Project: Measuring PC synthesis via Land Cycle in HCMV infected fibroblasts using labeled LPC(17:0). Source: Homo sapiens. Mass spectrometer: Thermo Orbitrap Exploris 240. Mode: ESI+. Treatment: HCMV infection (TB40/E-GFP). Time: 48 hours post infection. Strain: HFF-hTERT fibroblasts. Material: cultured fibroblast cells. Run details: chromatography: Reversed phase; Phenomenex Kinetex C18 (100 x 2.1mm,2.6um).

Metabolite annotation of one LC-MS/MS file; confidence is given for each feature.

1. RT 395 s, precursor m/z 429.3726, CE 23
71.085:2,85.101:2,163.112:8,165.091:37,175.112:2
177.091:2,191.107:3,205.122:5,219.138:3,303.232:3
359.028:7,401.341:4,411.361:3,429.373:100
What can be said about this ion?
The ion is C29H49O2+. Likely class: Prenol lipids. Confidence 0.99.
Annotated peaks: 71.085: C5H11+ | 85.101: C6H13+ | 163.112: C11H15O+ | 165.091: C10H13O2+ | 175.112: C12H15O+ | 177.091: C11H13O2+ | 191.107: C12H15O2+ | 205.122: C13H17O2+ | 219.138: C14H19O2+ | 303.232: C20H31O2+ | 401.341: C27H45O2+ loss of C2H4 | 411.361: C29H47O+ loss of H2O | 429.373: C29H49O2+ (precursor)

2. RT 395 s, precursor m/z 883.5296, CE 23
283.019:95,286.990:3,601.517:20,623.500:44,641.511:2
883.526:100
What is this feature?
Ion C45H81NaO13P+, likely [M+Na]+ of C45H81O13P; structure open. Likely class: Glycerophospholipids. Confidence 0.97.
Annotated peaks: 283.019: C6H13NaO9P+ | 883.526: C45H81NaO13P+ (precursor)

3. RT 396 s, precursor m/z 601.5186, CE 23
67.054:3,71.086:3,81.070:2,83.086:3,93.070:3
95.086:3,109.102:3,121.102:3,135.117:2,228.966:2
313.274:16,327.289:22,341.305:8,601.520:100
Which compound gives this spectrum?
Tentative composition C39H69O4+. Confidence 0.76.
Annotated peaks: 67.054: C5H7+ | 71.086: C5H11+ | 81.070: C6H9+ | 83.086: C6H11+ | 93.070: C7H9+ | 95.086: C7H11+ | 109.102: C8H13+ | 121.102: C9H13+ | 135.117: C10H15+ | 313.274: C19H37O3+ | 327.289: C20H39O3+ | 341.305: C21H41O3+ | 601.520: C39H69O4+ (precursor)

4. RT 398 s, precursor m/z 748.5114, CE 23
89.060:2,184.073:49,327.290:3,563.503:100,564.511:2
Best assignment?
Level 3: PS 33:1 | C39H74NO10P | [M+H]+. Sum composition; the individual chains are not resolved.
Annotated peaks: 563.503: C36H67O4+

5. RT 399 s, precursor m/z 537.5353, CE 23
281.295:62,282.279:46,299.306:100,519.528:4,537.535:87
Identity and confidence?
Ion C34H69N2O2+, likely [M+H]+ of C34H68N2O2; structure open. Confidence 0.96.
Annotated peaks: 281.295: C18H37N2+ | 282.279: C18H36NO+ | 299.306: C18H39N2O+ | 537.535: C34H69N2O2+ (precursor)
Ranked candidates for C34H68N2O2 [M+H]+: N-[2-(hexadecanoylamino)ethyl]hexadecanamide, CCCCCCCCCCCCCCCC(=O)NCCNC(=O)CCCCCCCCCCCCCCC, p=0.55 | not listed, p=0.45

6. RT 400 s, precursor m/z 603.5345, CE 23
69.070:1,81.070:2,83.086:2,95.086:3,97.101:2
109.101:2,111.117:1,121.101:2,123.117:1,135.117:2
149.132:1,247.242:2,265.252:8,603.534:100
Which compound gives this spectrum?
The ion is C39H71O4+. Likely class: Glycerolipids. Confidence 1.00.
Annotated peaks: 69.070: C5H9+ | 81.070: C6H9+ | 83.086: C6H11+ | 95.086: C7H11+ | 97.101: C7H13+ | 109.101: C8H13+ | 111.117: C8H15+ | 121.101: C9H13+ | 123.117: C9H15+ | 135.117: C10H15+ | 149.132: C11H17+ | 247.242: C18H31+ | 265.252: C18H33O+ | 603.534: C39H71O4+ (precursor)

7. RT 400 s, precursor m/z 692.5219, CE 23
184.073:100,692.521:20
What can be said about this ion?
Ion C37H75NO8P+, likely [M+H]+ of C37H74NO8P; structure open. Confidence 0.99.
Annotated peaks: 184.073: C5H15NO4P+ | 692.521: C37H75NO8P+ (precursor)

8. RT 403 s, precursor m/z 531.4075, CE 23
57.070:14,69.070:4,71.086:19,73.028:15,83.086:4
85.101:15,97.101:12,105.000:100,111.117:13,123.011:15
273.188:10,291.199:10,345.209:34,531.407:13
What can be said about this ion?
Ion C30H59O5S+, likely [M+H]+ of C30H58O5S; structure open. Likely class: Carboxylic acids and derivatives. Confidence 0.97.
Annotated peaks: 57.070: C4H9+ | 71.086: C5H11+ | 73.028: C3H5O2+ | 83.086: C6H11+ | 85.101: C6H13+ | 97.101: C7H13+ | 105.000: C3H5O2S+ | 111.117: C8H15+ | 123.011: C3H7O3S+ | 273.188: C15H29O2S+ | 291.199: C15H31O3S+ | 345.209: C18H33O4S+ | 531.407: C30H59O5S+ (precursor)
Ranked candidates for C30H58O5S [M+H]+: Didodecyl 3,3'-sulphinylbispropionate, CCCCCCCCCCCCOC(=O)CC[S+]([O-])CCC(=O)OCCCCCCCCCCCC, p=0.44 | CCCCCCCCCCCCOC(=O)CCSCCC(=O)OCCCCCCC(O)CCCCC, p=0.04 | CCCCCCCCCCCCOC(=O)CCSCC(O)C(=O)OCCCCCCCCCCCC, p=0.03 | CCCCCCCCCCCCOC(=O)CCSCCC(=O)OCCCCCCCCCCCCO (in silico), p=0.03 | not listed, p=0.46

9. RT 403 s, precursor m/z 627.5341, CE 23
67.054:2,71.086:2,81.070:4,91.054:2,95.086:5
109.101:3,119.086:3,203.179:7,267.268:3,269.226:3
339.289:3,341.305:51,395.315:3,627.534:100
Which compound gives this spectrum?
The ion is C41H71O4+. Likely class: Glycerolipids. Confidence 0.96.
Annotated peaks: 67.054: C5H7+ | 71.086: C5H11+ | 81.070: C6H9+ | 91.054: C7H7+ | 95.086: C7H11+ | 109.101: C8H13+ | 119.086: C9H11+ | 203.179: C15H23+ | 267.268: C18H35O+ | 269.226: C20H29+ | 339.289: C21H39O3+ | 341.305: C21H41O3+ | 395.315: C24H43O4+ | 627.534: C41H71O4+ (precursor)

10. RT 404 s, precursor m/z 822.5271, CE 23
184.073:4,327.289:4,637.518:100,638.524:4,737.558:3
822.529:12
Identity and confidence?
Level 3: PS 39:6 | C45H76NO10P | [M+H]+.
Annotated peaks: 327.289: C20H39O3+ | 822.529: C45H77NO10P+ (precursor)

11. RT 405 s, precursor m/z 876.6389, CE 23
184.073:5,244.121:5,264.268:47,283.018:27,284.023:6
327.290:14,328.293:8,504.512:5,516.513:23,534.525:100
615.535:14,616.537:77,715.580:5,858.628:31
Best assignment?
Ion C47H90NO13+, likely [M+H]+ of C47H89NO13; structure open. Likely class: Sphingolipids. Confidence 0.97.
Annotated peaks: 264.268: C18H34N+ | 327.290: C20H39O3+ | 516.513: C35H66NO+ | 534.525: C35H68NO2+ | 858.628: C47H88NO12+ loss of H2O

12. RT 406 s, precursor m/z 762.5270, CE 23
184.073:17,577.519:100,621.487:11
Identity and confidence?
Ion C40H77NO10P+, likely [M+H]+ of C40H76NO10P; structure open. Likely class: Glycerophospholipids. Confidence 0.99.
Annotated peaks: 184.073: C5H15NO4P+ | 577.519: C37H69O4+ | 621.487: C34H70O7P+

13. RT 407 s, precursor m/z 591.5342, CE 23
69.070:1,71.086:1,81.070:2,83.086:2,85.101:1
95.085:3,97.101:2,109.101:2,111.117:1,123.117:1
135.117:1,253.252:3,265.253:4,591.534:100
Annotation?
The ion is C38H71O4+. Likely class: Glycerolipids. Confidence 0.99.
Annotated peaks: 69.070: C5H9+ | 71.086: C5H11+ | 81.070: C6H9+ | 83.086: C6H11+ | 85.101: C6H13+ | 95.085: C7H11+ | 97.101: C7H13+ | 109.101: C8H13+ | 111.117: C8H15+ | 123.117: C9H15+ | 135.117: C10H15+ | 253.252: C17H33O+ | 265.253: C18H33O+ | 591.534: C38H71O4+ (precursor)

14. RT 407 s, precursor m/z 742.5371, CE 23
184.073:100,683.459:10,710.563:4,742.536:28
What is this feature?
The ion is C41H77NO8P+. Likely class: Glycerophospholipids. Confidence 1.00.
Annotated peaks: 184.073: C5H15NO4P+ | 742.536: C41H77NO8P+ (precursor)

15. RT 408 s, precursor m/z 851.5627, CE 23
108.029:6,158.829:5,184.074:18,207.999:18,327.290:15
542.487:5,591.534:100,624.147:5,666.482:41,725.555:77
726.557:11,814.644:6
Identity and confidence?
Ion C44H84O13P+, likely [M+H]+ of C44H83O13P; structure open. Confidence 0.95.
Annotated peaks: 184.074: C9H12O4+• | 327.290: C20H39O3+ | 591.534: C38H71O4+ | 725.555: C42H77O9+

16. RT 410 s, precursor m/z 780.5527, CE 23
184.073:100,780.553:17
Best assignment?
Ion C44H79NO8P+, likely [M+H]+ of C44H78NO8P; structure open. Likely class: Glycerophospholipids. Confidence 0.92.
Annotated peaks: 184.073: C5H15NO4P+ | 780.553: C44H79NO8P+ (precursor)

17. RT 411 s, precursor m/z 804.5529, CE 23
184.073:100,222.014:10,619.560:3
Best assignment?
[M+H]+ of PC 38:7, C46H78NO8P (rule-based lipid annotation).
Annotated peaks: 184.073: C5H15NO4P+

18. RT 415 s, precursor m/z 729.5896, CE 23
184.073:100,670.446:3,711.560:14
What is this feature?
[M+H]+ of SM 36:2;O2, C41H81N2O6P (rule-based lipid annotation).
Annotated peaks: 184.073: C5H15NO4P+

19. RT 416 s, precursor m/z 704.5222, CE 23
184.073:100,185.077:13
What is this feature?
Ion C38H75NO8P+, likely [M+H]+ of C38H74NO8P; structure open. Confidence 0.99.
Annotated peaks: 184.073: C5H15NO4P+

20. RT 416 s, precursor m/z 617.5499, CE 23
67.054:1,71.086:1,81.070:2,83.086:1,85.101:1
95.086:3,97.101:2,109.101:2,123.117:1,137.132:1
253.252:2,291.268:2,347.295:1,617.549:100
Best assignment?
The ion is C40H73O4+. Likely class: Glycerolipids. Confidence 0.97.
Annotated peaks: 67.054: C5H7+ | 71.086: C5H11+ | 81.070: C6H9+ | 83.086: C6H11+ | 85.101: C6H13+ | 95.086: C7H11+ | 97.101: C7H13+ | 109.101: C8H13+ | 123.117: C9H15+ | 137.132: C10H17+ | 253.252: C17H33O+ | 291.268: C20H35O+ | 347.295: C23H39O2+ | 617.549: C40H73O4+ (precursor)

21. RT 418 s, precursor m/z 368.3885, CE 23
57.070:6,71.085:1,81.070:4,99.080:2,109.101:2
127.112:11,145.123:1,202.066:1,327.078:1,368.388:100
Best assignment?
Tentative composition C24H50NO+. Confidence 0.78.
Annotated peaks: 57.070: C4H9+ | 71.085: C5H11+ | 81.070: C6H9+ | 99.080: C6H11O+ | 109.101: C8H13+ | 127.112: C8H15O+ | 368.388: C24H50NO+ (precursor)

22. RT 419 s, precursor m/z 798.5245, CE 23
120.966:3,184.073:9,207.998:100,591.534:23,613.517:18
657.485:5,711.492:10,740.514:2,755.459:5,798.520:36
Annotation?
Ion C41H78NNaO10P+, likely [M+Na]+ of C41H78NO10P; structure open. Likely class: Glycerophospholipids. Confidence 0.96.
Annotated peaks: 207.998: C3H8NNaO6P+ | 591.534: C38H71O4+ | 613.517: C38H70NaO4+ | 657.485: C37H70O7P+ | 711.492: C38H73NaO8P+ loss of C3H5NO2 | 798.520: C41H78NNaO10P+ (precursor)

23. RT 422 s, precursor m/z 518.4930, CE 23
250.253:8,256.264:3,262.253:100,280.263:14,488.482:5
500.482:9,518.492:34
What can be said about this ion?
The ion is C34H64NO2+. Likely class: Sphingolipids. Confidence 1.00.
Annotated peaks: 250.253: C17H32N+ | 262.253: C18H32N+ | 280.263: C18H34NO+ | 488.482: C33H62NO+ loss of CH2O | 500.482: C34H62NO+ loss of H2O | 518.492: C34H64NO2+ (precursor)

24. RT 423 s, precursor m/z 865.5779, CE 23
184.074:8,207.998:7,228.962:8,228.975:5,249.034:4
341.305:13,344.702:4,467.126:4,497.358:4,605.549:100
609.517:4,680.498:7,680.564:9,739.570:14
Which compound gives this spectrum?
Ion C45H86O13P+, likely [M+H]+ of C45H85O13P; structure open. Confidence 0.94.
Annotated peaks: 341.305: C21H41O3+ | 605.549: C39H73O4+ | 739.570: C43H79O9+

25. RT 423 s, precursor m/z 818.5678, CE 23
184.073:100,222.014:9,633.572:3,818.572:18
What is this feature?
The ion is C47H81NO8P+. Likely class: Glycerophospholipids. Confidence 0.93.
Annotated peaks: 184.073: C5H15NO4P+ | 818.572: C47H81NO8P+ (precursor)

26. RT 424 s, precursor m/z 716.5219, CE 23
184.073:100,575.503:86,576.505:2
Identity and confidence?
The ion is C39H75NO8P+. Likely class: Glycerophospholipids. Confidence 0.99.
Annotated peaks: 184.073: C5H15NO4P+ | 575.503: C37H67O4+

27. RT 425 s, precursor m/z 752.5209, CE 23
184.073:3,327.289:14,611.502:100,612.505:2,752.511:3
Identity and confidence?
The ion is C42H75NO8P+. Likely class: Glycerophospholipids. Confidence 1.00.
Annotated peaks: 327.289: C20H39O3+ | 611.502: C40H67O4+

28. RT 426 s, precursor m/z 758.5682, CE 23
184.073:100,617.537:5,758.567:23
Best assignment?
Ion C42H81NO8P+, likely [M+H]+ of C42H80NO8P; structure open. Likely class: Glycerophospholipids. Confidence 0.97.
Annotated peaks: 184.073: C5H15NO4P+ | 758.567: C42H81NO8P+ (precursor)

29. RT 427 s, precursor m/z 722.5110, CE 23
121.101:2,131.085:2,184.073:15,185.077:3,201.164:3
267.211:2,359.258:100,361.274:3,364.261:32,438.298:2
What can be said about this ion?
The ion is C41H73NO7P+. Likely class: Glycerophospholipids. Confidence 1.00.
Annotated peaks: 184.073: C5H15NO4P+ | 359.258: C23H35O3+ | 364.261: C18H39NO4P+

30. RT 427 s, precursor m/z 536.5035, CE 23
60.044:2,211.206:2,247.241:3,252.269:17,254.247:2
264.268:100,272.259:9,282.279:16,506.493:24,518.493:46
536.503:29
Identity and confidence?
ceramide; Cer 18:1;O2/16:1; C34H65NO3; [M+H]+.
Annotated peaks: 252.269: C17H34N+ | 264.268: C18H34N+ | 272.259: C16H34NO2+ | 282.279: C18H36NO+ | 506.493: C33H64NO2+ loss of CH2O | 518.493: C34H64NO2+ loss of H2O | 536.503: C34H66NO3+ (precursor)

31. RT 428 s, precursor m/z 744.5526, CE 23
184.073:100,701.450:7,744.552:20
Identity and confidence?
The ion is C41H79NO8P+. Likely class: Glycerophospholipids. Confidence 1.00.
Annotated peaks: 184.073: C5H15NO4P+ | 744.552: C41H79NO8P+ (precursor)

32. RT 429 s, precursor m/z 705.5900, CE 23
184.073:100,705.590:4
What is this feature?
The ion is C39H82N2O6P+. Likely class: Sphingolipids. Confidence 1.00.
Annotated peaks: 184.073: C5H15NO4P+ | 705.590: C39H82N2O6P+ (precursor)

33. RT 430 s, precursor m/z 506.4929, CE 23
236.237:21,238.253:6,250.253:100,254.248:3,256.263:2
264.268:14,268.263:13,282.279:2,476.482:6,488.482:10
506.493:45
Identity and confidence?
The ion is C33H64NO2+. Likely class: Sphingolipids. Confidence 1.00.
Annotated peaks: 236.237: C16H30N+ | 238.253: C16H32N+ | 250.253: C17H32N+ | 264.268: C18H34N+ | 268.263: C17H34NO+ | 476.482: C32H62NO+ loss of CH2O | 488.482: C33H62NO+ loss of H2O | 506.493: C33H64NO2+ (precursor)
